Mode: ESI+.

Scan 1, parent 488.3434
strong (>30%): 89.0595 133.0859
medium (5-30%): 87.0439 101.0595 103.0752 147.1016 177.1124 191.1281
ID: Likely formula C22H46O10 ([M+NH4]+, ion C22H50NO10+). Class: Organooxygen compounds. Confidence 0.97. RT = 319 s.
Peak formulas, by exact mass: m/z 87.0439 C4H7O2+ | m/z 89.0595 C4H9O2+ | m/z 101.0595 C5H9O2+ | m/z 103.0752 C5H11O2+ | m/z 147.1016 C7H15O3+ | m/z 177.1124 C8H17O4+ | m/z 191.1281 C9H19O4+
Possible structures for C22H46O10 [M+NH4]+ (probability): CCCOCCOCCOCCOCCOCCOCCOCCOCCOCCOC, p=0.28 | COCCOCCOCCOCCOCCOCCOCCOCCOCCOC(C)C, p=0.11 | something else, p=0.61

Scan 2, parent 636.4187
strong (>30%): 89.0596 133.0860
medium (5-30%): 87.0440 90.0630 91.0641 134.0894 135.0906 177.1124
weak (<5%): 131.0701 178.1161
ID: Likely formula C28H58O14 ([M+NH4]+, ion C28H62NO14+). Confidence 0.91. RT = 300 s.
Peak formulas, by exact mass: m/z 87.0440 C4H7O2+ | m/z 89.0596 C4H9O2+ | m/z 131.0701 C6H11O3+ | m/z 177.1124 C8H17O4+
Possible structures for C28H58O14 [M+NH4]+ (probability): CCOCCOCCOCCOCCOCCOCCOCCOCCOCCOCCOCCOCCOCCO, p=0.19 | OCCOCCOCCOCCOCCOCCOCCCCOCCOCCOCCOCCOCCOCCO (in silico), p=0.13 | something else, p=0.68

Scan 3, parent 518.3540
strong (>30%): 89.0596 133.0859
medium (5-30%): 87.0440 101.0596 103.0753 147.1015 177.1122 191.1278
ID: Likely formula C23H48O11 ([M+NH4]+, ion C23H52NO11+). Confidence 0.97. RT = 302 s.
Peak formulas, by exact mass: m/z 87.0440 C4H7O2+ | m/z 89.0596 C4H9O2+ | m/z 101.0596 C5H9O2+ | m/z 103.0753 C5H11O2+ | m/z 147.1015 C7H15O3+ | m/z 177.1122 C8H17O4+ | m/z 191.1278 C9H19O4+

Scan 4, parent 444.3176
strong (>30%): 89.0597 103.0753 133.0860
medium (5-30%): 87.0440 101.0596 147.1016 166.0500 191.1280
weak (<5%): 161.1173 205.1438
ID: Likely formula C20H42O9 ([M+NH4]+, ion C20H46NO9+). Confidence 0.93. RT = 311 s.
Peak formulas, by exact mass: m/z 87.0440 C4H7O2+ | m/z 89.0597 C4H9O2+ | m/z 101.0596 C5H9O2+ | m/z 103.0753 C5H11O2+ | m/z 147.1016 C7H15O3+ | m/z 161.1173 C8H17O3+ | m/z 166.0500 C8H8NO3+ | m/z 191.1280 C9H19O4+ | m/z 205.1438 C10H21O4+

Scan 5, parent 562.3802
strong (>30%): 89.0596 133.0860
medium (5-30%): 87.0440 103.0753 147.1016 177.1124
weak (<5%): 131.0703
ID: Likely formula C25H52O12 ([M+NH4]+, ion C25H56NO12+). Confidence 0.98. RT = 305 s.
Peak formulas, by exact mass: m/z 87.0440 C4H7O2+ | m/z 89.0596 C4H9O2+ | m/z 103.0753 C5H11O2+ | m/z 131.0703 C6H11O3+ | m/z 147.1016 C7H15O3+ | m/z 177.1124 C8H17O4+
Possible structures for C25H52O12 [M+NH4]+ (probability): CC(C)OCCOCCOCCOCCOCCOCCOCCOCCOCCOCCOCCO, p=0.06 | CCOCCOCCOCCOCCOCCOCCOCCOCCOCCOCCOCCOC, p=0.05 | CC(COCCOCCOCCOCCOCCO)OCC(C)OCC(C)OCCOCCOCCO (in silico), p=0.04 | something else, p=0.85

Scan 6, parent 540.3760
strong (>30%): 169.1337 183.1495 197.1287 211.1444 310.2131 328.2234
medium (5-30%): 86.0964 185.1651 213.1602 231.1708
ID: Likely formula C27H49N5O6 ([M+H]+, ion C27H50N5O6+). Class: Polypeptides. Confidence 0.98. RT = 304 s.
Peak formulas, by exact mass: m/z 86.0964 C5H12N+ | m/z 169.1337 C9H17N2O+ | m/z 183.1495 C10H19N2O+ | m/z 185.1651 C10H21N2O+ | m/z 197.1287 C10H17N2O2+ | m/z 211.1444 C11H19N2O2+ | m/z 213.1602 C11H21N2O2+ | m/z 231.1708 C11H23N2O3+ | m/z 310.2131 C16H28N3O3+ | m/z 328.2234 C16H30N3O4+

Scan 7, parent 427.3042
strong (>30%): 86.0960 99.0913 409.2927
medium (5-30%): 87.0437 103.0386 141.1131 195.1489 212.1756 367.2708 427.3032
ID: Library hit: leupeptin; C20H38N6O4; [M+H]+; CC(=O)NC(CC(C)C)C(=O)NC(CC(C)C)C(=O)NC(C=O)CCCN=C(N)N. No standard was run, so an isomer is possible. Compound class: Organic acids and derivatives / Carboxylic acids and derivatives. RT = 291 s.
Peak formulas, by exact mass: m/z 86.0960 C5H12N+ | m/z 99.0913 C5H11N2+ | m/z 141.1131 C6H13N4+ | m/z 195.1489 C11H19N2O+ | m/z 212.1756 C11H22N3O+ | m/z 367.2708 C19H35N4O3+ (CH4N2O lost) | m/z 409.2927 C20H37N6O3+ (H2O lost) | m/z 427.3032 C20H39N6O4+ (precursor)

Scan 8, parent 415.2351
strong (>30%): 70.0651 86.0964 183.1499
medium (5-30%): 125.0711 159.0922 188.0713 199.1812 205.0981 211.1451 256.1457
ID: Ion formula C22H31N4O4+; adduct and structure open. Confidence 1.00. RT = 286 s.
Peak formulas, by exact mass: m/z 70.0651 C4H8N+ | m/z 86.0964 C5H12N+ | m/z 125.0711 C6H9N2O+ | m/z 159.0922 C10H11N2+ | m/z 183.1499 C10H19N2O+ | m/z 188.0713 C11H10NO2+ | m/z 199.1812 C11H23N2O+ | m/z 205.0981 C11H13N2O2+ | m/z 211.1451 C11H19N2O2+

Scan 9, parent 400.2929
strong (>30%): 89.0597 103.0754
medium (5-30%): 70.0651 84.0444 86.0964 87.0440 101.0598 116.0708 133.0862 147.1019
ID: Ion formula C18H42NO8+; adduct and structure open. Confidence 0.94. RT = 300 s.
Peak formulas, by exact mass: m/z 87.0440 C4H7O2+ | m/z 89.0597 C4H9O2+ | m/z 101.0598 C5H9O2+ | m/z 103.0754 C5H11O2+ | m/z 147.1019 C7H15O3+

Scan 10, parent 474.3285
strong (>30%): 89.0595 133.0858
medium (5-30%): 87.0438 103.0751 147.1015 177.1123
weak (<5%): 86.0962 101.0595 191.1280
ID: Likely formula C21H44O10 ([M+NH4]+, ion C21H48NO10+). Class: Organooxygen compounds. Confidence 0.97. RT = 289 s.
Peak formulas, by exact mass: m/z 87.0438 C4H7O2+ | m/z 89.0595 C4H9O2+ | m/z 101.0595 C5H9O2+ | m/z 103.0751 C5H11O2+ | m/z 147.1015 C7H15O3+ | m/z 177.1123 C8H17O4+ | m/z 191.1280 C9H19O4+
Possible structures for C21H44O10 [M+NH4]+ (probability): CCOCCOCCOCCOCCOCCOCCOCCOCCOCCOC, p=0.12 | something else, p=0.88

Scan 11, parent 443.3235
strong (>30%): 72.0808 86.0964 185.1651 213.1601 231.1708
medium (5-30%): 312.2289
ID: Likely formula C22H42N4O5 ([M+H]+, ion C22H43N4O5+). Class: Polypeptides. Confidence 0.99. RT = 286 s.
Peak formulas, by exact mass: m/z 72.0808 C4H10N+ | m/z 86.0964 C5H12N+ | m/z 185.1651 C10H21N2O+ | m/z 213.1601 C11H21N2O2+ | m/z 231.1708 C11H23N2O3+ | m/z 312.2289 C16H30N3O3+ (C6H13NO2 lost)
Possible structures for C22H42N4O5 [M+H]+ (probability): CC(C)CC(NC(=O)C(NC(=O)C(CC(C)C)NC(=O)C(N)C(C)C)C(C)C)C(=O)O, p=0.11 | something else, p=0.89

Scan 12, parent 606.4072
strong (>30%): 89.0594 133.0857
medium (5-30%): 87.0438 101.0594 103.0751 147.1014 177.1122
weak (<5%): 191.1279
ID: Likely formula C27H56O13 ([M+NH4]+, ion C27H60NO13+). Class: Organooxygen compounds. Confidence 0.99. RT = 318 s.
Peak formulas, by exact mass: m/z 87.0438 C4H7O2+ | m/z 89.0594 C4H9O2+ | m/z 101.0594 C5H9O2+ | m/z 103.0751 C5H11O2+ | m/z 147.1014 C7H15O3+ | m/z 177.1122 C8H17O4+ | m/z 191.1279 C9H19O4+

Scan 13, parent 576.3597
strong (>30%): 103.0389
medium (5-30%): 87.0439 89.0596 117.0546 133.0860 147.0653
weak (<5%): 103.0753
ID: Likely formula C25H50O13 ([M+NH4]+, ion C25H54NO13+). Confidence 0.99. RT = 317 s.
Peak formulas, by exact mass: m/z 87.0439 C4H7O2+ | m/z 89.0596 C4H9O2+ | m/z 103.0389 C4H7O3+ | m/z 103.0753 C5H11O2+ | m/z 117.0546 C5H9O3+ | m/z 147.0653 C6H11O4+

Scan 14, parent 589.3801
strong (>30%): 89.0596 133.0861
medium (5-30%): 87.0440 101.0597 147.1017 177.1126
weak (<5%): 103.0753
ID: Ion formula C27H57O13+; adduct and structure open. Class: Organooxygen compounds. Confidence 0.91. RT = 316 s.
Peak formulas, by exact mass: m/z 87.0440 C4H7O2+ | m/z 89.0596 C4H9O2+ | m/z 101.0597 C5H9O2+ | m/z 103.0753 C5H11O2+ | m/z 147.1017 C7H15O3+ | m/z 177.1126 C8H17O4+

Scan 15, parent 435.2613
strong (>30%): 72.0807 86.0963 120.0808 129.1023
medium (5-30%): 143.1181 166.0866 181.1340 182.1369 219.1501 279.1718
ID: Likely formula C22H34N4O5 ([M+H]+, ion C22H35N4O5+). Class: Polypeptides. Confidence 0.97. RT = 297 s.
Peak formulas, by exact mass: m/z 72.0807 C4H10N+ | m/z 86.0963 C5H12N+ | m/z 120.0808 C8H10N+ | m/z 129.1023 C6H13N2O+ | m/z 143.1181 C7H15N2O+ | m/z 166.0866 C9H12NO2+ | m/z 181.1340 C10H17N2O+ | m/z 219.1501 C13H19N2O+
Possible structures for C22H34N4O5 [M+H]+ (probability): CC(C)CC(NC(=O)CNC(=O)C(N)C(C)C)C(=O)NC(Cc1ccccc1)C(=O)O (in silico), p=0.14 | something else, p=0.86

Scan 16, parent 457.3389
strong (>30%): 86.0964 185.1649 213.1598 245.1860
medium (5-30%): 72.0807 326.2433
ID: Likely formula C23H44N4O5 ([M+H]+, ion C23H45N4O5+). Confidence 0.99. RT = 315 s.
Peak formulas, by exact mass: m/z 72.0807 C4H10N+ | m/z 86.0964 C5H12N+ | m/z 185.1649 C10H21N2O+ | m/z 213.1598 C11H21N2O2+ | m/z 245.1860 C12H25N2O3+ | m/z 326.2433 C17H32N3O3+ (C6H13NO2 lost)

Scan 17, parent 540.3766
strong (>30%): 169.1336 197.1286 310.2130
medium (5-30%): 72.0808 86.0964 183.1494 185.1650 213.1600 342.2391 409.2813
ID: Likely formula C27H49N5O6 ([M+H]+, ion C27H50N5O6+). Class: Polypeptides. Confidence 0.96. RT = 313 s.
Peak formulas, by exact mass: m/z 72.0808 C4H10N+ | m/z 86.0964 C5H12N+ | m/z 169.1336 C9H17N2O+ | m/z 183.1494 C10H19N2O+ | m/z 185.1650 C10H21N2O+ | m/z 197.1286 C10H17N2O2+ | m/z 213.1600 C11H21N2O2+ | m/z 310.2130 C16H28N3O3+ | m/z 342.2391 C17H32N3O4+ (C10H18N2O2 lost) | m/z 409.2813 C21H37N4O4+ (C6H13NO2 lost)

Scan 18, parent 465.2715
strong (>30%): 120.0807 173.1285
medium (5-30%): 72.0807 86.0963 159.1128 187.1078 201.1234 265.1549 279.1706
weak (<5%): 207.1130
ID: Likely formula C23H36N4O6 ([M+H]+, ion C23H37N4O6+). Class: Polypeptides. Confidence 0.93. RT = 288 s.
Peak formulas, by exact mass: m/z 72.0807 C4H10N+ | m/z 86.0963 C5H12N+ | m/z 120.0807 C8H10N+ | m/z 159.1128 C7H15N2O2+ | m/z 173.1285 C8H17N2O2+ | m/z 187.1078 C8H15N2O3+ | m/z 201.1234 C9H17N2O3+ | m/z 207.1130 C11H15N2O2+ | m/z 265.1549 C14H21N2O3+ | m/z 279.1706 C15H23N2O3+ (C8H14N2O3 lost)
Possible structures for C23H36N4O6 [M+H]+ (probability): CCC(C)C(NC(=O)C(N)CO)C(=O)NC(C(=O)NC(Cc1ccccc1)C(=O)O)C(C)C (in silico), p=0.09 | CC(C)CC(NC(=O)C(N)CO)C(=O)NC(C(=O)NC(Cc1ccccc1)C(=O)O)C(C)C (in silico), p=0.04 | something else, p=0.87

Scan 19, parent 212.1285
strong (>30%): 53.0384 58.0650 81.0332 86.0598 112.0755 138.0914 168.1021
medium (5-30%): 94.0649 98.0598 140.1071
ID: Ion formula C11H18NO3+; adduct and structure open. Confidence 1.00. RT = 304 s.
Peak formulas, by exact mass: m/z 53.0384 C4H5+ (C7H13NO3 lost) | m/z 58.0650 C3H8N+ (C8H10O3 lost) | m/z 81.0332 C5H5O+ (C6H13NO2 lost) | m/z 86.0598 C4H8NO+ (C7H10O2 lost) | m/z 94.0649 C6H8N+ (C5H10O3 lost) | m/z 98.0598 C5H8NO+ (C6H10O2 lost) | m/z 112.0755 C6H10NO+ (C5H8O2 lost) | m/z 138.0914 C8H12NO+ (C3H6O2 lost) | m/z 140.1071 C8H14NO+ (C3H4O2 lost) | m/z 168.1021 C9H14NO2+ (C2H4O lost)

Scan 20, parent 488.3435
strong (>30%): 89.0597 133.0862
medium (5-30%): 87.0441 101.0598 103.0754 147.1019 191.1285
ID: Likely formula C22H46O10 ([M+NH4]+, ion C22H50NO10+). Class: Organooxygen compounds. Confidence 0.97. RT = 323 s.
Peak formulas, by exact mass: m/z 87.0441 C4H7O2+ | m/z 89.0597 C4H9O2+ | m/z 101.0598 C5H9O2+ | m/z 103.0754 C5H11O2+ | m/z 147.1019 C7H15O3+ | m/z 191.1285 C9H19O4+
Possible structures for C22H46O10 [M+NH4]+ (probability): CCCOCCOCCOCCOCCOCCOCCOCCOCCOCCOC, p=0.28 | COCCOCCOCCOCCOCCOCCOCCOCCOCCOC(C)C, p=0.11 | something else, p=0.61

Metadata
Sample origin: Burkholderia
MS platform: Orbitrap ID-X
Preparation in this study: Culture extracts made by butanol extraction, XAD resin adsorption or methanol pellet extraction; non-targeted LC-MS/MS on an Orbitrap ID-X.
Extract: XAD resin
Genotype: empty vector control
Method: Orbitrap ID-X LC-MS/MS
Study: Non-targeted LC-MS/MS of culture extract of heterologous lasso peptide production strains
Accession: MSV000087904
